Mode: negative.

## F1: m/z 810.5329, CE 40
strong (>30%): 78.959 [O3P-] 152.996 [C3H6O5P-] 255.234 [C16H31O2-] 283.266 [C18H35O2-] 302.282 419.258 [C21H40O6P-] 723.490
medium (5-30%): 59.014 [C2H3O2-] 93.027 150.882 198.127 [C7H21NO3P-] 297.962 303.232 386.249 [C27H32NO-] 437.268 [C21H42O7P-]
Assignment: Ion C44H77NO10P-, likely [M-H]- of C44H78NO10P; structure open. Class: Glycerophospholipids. Observed at 948 s.

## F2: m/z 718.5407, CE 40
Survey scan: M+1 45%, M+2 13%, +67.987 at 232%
strong (>30%): 255.234 [C16H31O2-]
medium (5-30%): 78.959 [O3P-] 718.539 [C39H77NO8P- precursor]
weak (<5%): 168.044 480.309
Assignment: The ion is C39H77NO8P-. Class: Glycerophospholipids. Observed at 960 s.

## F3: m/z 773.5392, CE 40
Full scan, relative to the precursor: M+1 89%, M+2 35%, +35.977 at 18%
strong (>30%): 78.959 [O3P-] 281.250 486.345 773.532 [C42H78O10P- precursor]
medium (5-30%): 75.106 152.997 [C3H6O5P-] 242.985 528.559
Assignment: Lipid: PG 18:1_18:1 (C42H79O10P, [M-H]-). Observed at 962 s.

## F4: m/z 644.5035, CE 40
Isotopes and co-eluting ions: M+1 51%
strong (>30%): 78.959 [O3P-] 644.501 [C36H71NO6P- precursor]
medium (5-30%): 96.970 [H2O4P-] 302.281
Assignment: [M-H]- of CerP 36:1;O2, C36H72NO6P. Observed at 959 s.

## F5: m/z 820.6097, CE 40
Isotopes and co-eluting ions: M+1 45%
strong (>30%): 255.234 [C16H31O2-] 283.265 [C18H35O2-] 746.570 [C41H81NO8P- (loss of C3H6O2)]
medium (5-30%): 59.014 [C2H3O2-] 78.959 [O3P-] 281.250 [C18H33O2-]
weak (<5%): 155.858 168.043 264.962 483.783 554.937 614.411 757.445
Assignment: [M+CH3COO]- of PC 16:0_18:0, C42H84NO8P (rule-based lipid annotation). Observed at 946 s.

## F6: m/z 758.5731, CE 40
strong (>30%): 115.921 255.234 [C16H31O2-] 281.250 [C18H33O2-]
medium (5-30%): 78.959 [O3P-] 116.921 130.945 182.060 [C5H13NO4P-] 210.952 302.277 631.714
Assignment: Ion C42H81NO8P-, likely [M-H]- of C42H82NO8P; structure open. Class: Glycerophospholipids. Observed at 964 s.

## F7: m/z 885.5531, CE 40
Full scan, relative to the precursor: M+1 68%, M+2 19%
strong (>30%): 78.959 [O3P-] 283.265 [C18H35O2-] 885.552 [C47H82O13P- precursor]
medium (5-30%): 96.970 [H2O4P-] 150.836 152.996 [C3H6O5P-] 214.054 219.852 241.012 [C6H10O8P-] 302.272 302.312 303.232 398.900 407.952 713.298
Assignment: [M-H]- of PI 18:0_20:4, C47H83O13P (rule-based lipid annotation). Observed at 952 s.

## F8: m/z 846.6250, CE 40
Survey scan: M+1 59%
strong (>30%): 78.959 [O3P-] 281.249 [C18H33O2-] 283.264 [C18H35O2-] 302.301 772.596
medium (5-30%): 59.014 [C2H3O2-] 80.966 135.820 220.821 255.233
Assignment: Ion C46H89NO10P-, likely [M+CH3COO]- of C44H86NO8P; structure open. Class: Glycerophospholipids. Observed at 961 s.

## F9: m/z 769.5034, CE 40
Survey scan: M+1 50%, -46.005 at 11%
strong (>30%): 78.959 [O3P-] 116.929 255.235 [C16H31O2-] 303.236 769.504 [C42H74O10P- precursor]
medium (5-30%): 144.993 152.997 [C3H6O5P-] 428.430 474.231 542.018 551.543 [C36H71O3-] 681.337
Assignment: PG 16:0_20:4, C42H75O10P, [M-H]-; phosphatidylglycerol (or its isomer BMP) by its class-specific fragments. Chain lengths come from the fragments; sn-positions and double-bond positions are open. Observed at 963 s.

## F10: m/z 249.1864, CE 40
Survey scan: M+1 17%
strong (>30%): 219.176 [C15H23O- (loss of CH2O)] 235.170 249.187 [C16H25O2- precursor]
medium (5-30%): 97.934 160.090 [C11H12O-•]
Assignment: Ion C16H25O2-, likely [M-H]- of C16H26O2; structure open. Class: Benzene and substituted derivatives. Observed at 965 s.
Possible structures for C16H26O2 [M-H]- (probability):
2,6-ditert-butyl-4-(methoxymethyl)phenol, COCc1cc(C(C)(C)C)c(O)c(C(C)(C)C)c1 28%
4-(methoxymethyl)-2,6-bis(2-methylpropyl)phenol, COCc1cc(CC(C)C)c(O)c(CC(C)C)c1 6%
Cc1cc(C(C)(C)CC(C)(C)C)cc(CO)c1O 6%
2,6-di(butan-2-yl)-4-(methoxymethyl)phenol, CCC(C)c1cc(COC)cc(C(C)CC)c1O 4%
something else 56%

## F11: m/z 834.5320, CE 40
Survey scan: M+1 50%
strong (>30%): 78.959 [O3P-] 152.996 [C3H6O5P-] 283.265 [C18H35O2-] 419.257 [C21H40O6P-] 747.498 [C43H72O8P- (loss of C3H5NO2)]
medium (5-30%): 96.970 [H2O4P-] 327.232 [C15H36O5P-] 437.269 [C21H42O7P-] 463.223 834.522 [C46H77NO10P- precursor]
weak (<5%): 59.014 [C2H3O2-] 302.285 747.364
Assignment: Ion C46H77NO10P-, likely [M-H]- of C46H78NO10P; structure open. Class: Glycerophospholipids. Observed at 956 s.

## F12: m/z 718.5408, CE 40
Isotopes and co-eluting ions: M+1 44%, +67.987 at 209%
strong (>30%): 255.234 [C16H31O2-]
medium (5-30%): 78.959 [O3P-] 718.545 [C39H77NO8P- precursor]
weak (<5%): 168.044 255.202 302.307 [C18H40NO2-] 480.310
Assignment: The ion is C39H77NO8P-. Class: Glycerophospholipids. Observed at 951 s.

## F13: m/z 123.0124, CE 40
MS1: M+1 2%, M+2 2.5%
strong (>30%): 90.986 [C2H3O2S- (loss of CH4O)] 108.997 [C2H5O3S- (loss of CH2)]
medium (5-30%): 60.975 [CHOS- (loss of C2H6O2)] 76.971 [CHO2S- (loss of C2H6O)] 94.981 [CH3O3S- (loss of C2H4)] 123.012 [C3H7O3S- precursor]
weak (<5%): 95.014
Assignment: Ion formula probably C3H7O3S-. Observed at 955 s.

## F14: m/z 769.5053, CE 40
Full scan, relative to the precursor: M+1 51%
strong (>30%): 66.055 78.959 [O3P-] 92.005 116.929 152.997 [C3H6O5P-] 153.973 158.019 255.233 [C16H31O2-] 280.694 302.269 302.309 303.234 [C20H31O2-] 330.112 [C18H18O6-•] 675.876
Assignment: phosphatidylglycerol (or its isomer BMP); PG 16:0_20:4; C42H75O10P; [M-H]-. Observed at 971 s.

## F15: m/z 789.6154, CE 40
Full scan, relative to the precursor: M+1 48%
strong (>30%): 78.959 [O3P-] 715.577 [C40H80N2O6P- (loss of C3H6O2)]
medium (5-30%): 168.043 [C4H11NO4P-]
weak (<5%): 59.014 [C2H3O2-] 702.510
Assignment: [M+CH3COO]- of SM 36:1;O2, C41H83N2O6P. Observed at 958 s.

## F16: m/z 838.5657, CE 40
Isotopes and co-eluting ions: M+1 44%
strong (>30%): 59.014 [C2H3O2-] 78.959 [O3P-] 253.218 [C16H29O2-] 283.265 [C18H35O2-] 284.274 303.233 [C20H31O2-] 466.549 623.143 764.527 [C43H75NO8P- (loss of C3H6O2)]
medium (5-30%): 94.953
Assignment: [M+CH3COO]- of PC 16:1_20:4, C44H78NO8P (rule-based lipid annotation). Chain lengths come from the fragments; sn-positions and double-bond positions are open. Observed at 956 s.

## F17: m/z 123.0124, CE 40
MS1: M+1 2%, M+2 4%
strong (>30%): 108.997 [C2H5O3S- (loss of CH2)]
medium (5-30%): 60.975 [CHOS- (loss of C2H6O2)] 76.970 [CHO2S- (loss of C2H6O)] 90.986 [C2H3O2S- (loss of CH4O)] 94.981 [CH3O3S- (loss of C2H4)] 123.012 [C3H7O3S- precursor]
Assignment: Ion formula probably C3H7O3S-. Observed at 966 s.

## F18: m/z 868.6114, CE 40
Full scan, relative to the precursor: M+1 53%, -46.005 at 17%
strong (>30%): 78.959 [O3P-] 283.265 [C18H35O2-] 303.233 [C20H31O2-] 794.569
medium (5-30%): 108.996 249.307 255.233 [C16H31O2-] 281.248 302.270 [C17H36NO3-] 302.313 428.229 744.556 [C41H79NO8P-] 841.257
weak (<5%): 95.904
Assignment: Fragments are those of a phosphatidylcholine. Mass fits PC 18:0_20:4, C46H84NO8P, as [M+CH3COO]-. Chain lengths come from the fragments; sn-positions and double-bond positions are open. Observed at 973 s.

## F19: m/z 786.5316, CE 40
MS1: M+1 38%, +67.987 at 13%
strong (>30%): 78.959 [O3P-] 152.996 [C3H6O5P-] 281.250 [C18H33O2-] 302.285 [C21H36N-] 417.243 [C21H38O6P-] 699.496
medium (5-30%): 67.952 72.018 254.033 276.849 369.446
Assignment: Level 3: PS 18:1_18:1 | C42H78NO10P | [M-H]-. Chain lengths come from the fragments; sn-positions and double-bond positions are open. Observed at 951 s.

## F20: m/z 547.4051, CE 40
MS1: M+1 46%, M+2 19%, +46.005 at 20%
strong (>30%): 303.182 [C15H27O6-] 547.405 [C30H59O6S- precursor]
medium (5-30%): 134.994 [C3H3O6-] 287.151 [C14H23O6-] 321.192
weak (<5%): 74.991 136.973 149.010 [C4H5O6-] 377.202 531.371
Assignment: The ion is best explained as C30H59O6S-. Observed at 956 s.

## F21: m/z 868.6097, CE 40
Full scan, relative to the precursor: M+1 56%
strong (>30%): 78.959 [O3P-] 255.234 [C16H31O2-] 331.265 [C22H35O2-] 794.571 [C45H81NO8P- (loss of C3H6O2)]
medium (5-30%): 99.070 246.884 302.293 473.519
Assignment: Level 3: PC 16:0_22:4 | C46H84NO8P | [M+CH3COO]-. Double-bond positions are not determined. Observed at 957 s.

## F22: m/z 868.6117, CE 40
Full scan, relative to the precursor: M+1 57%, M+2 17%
strong (>30%): 78.959 [O3P-] 255.234 [C16H31O2-] 281.250 [C18H33O2-] 331.264 794.569
medium (5-30%): 76.970 108.997 165.055 209.090 221.956 302.266 302.305 523.035 821.291
Assignment: Fragments are those of a phosphatidylcholine. Mass fits PC 16:0_22:4, C46H84NO8P, as [M+CH3COO]-. Observed at 965 s.

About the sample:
Sample origin: Mus musculus
Instrument: Thermo Q Exactive HF hybrid Orbitrap
Preparation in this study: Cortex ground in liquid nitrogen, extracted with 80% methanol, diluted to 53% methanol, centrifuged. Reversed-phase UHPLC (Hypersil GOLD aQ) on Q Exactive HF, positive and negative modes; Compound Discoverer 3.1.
Sample metadata: material: anterior cingulate cortex; genotype: wild type; strain: FVB129 (wild-type control for FMR1); sample source: Anterior Cingulate Cortex; treatment: WT
Data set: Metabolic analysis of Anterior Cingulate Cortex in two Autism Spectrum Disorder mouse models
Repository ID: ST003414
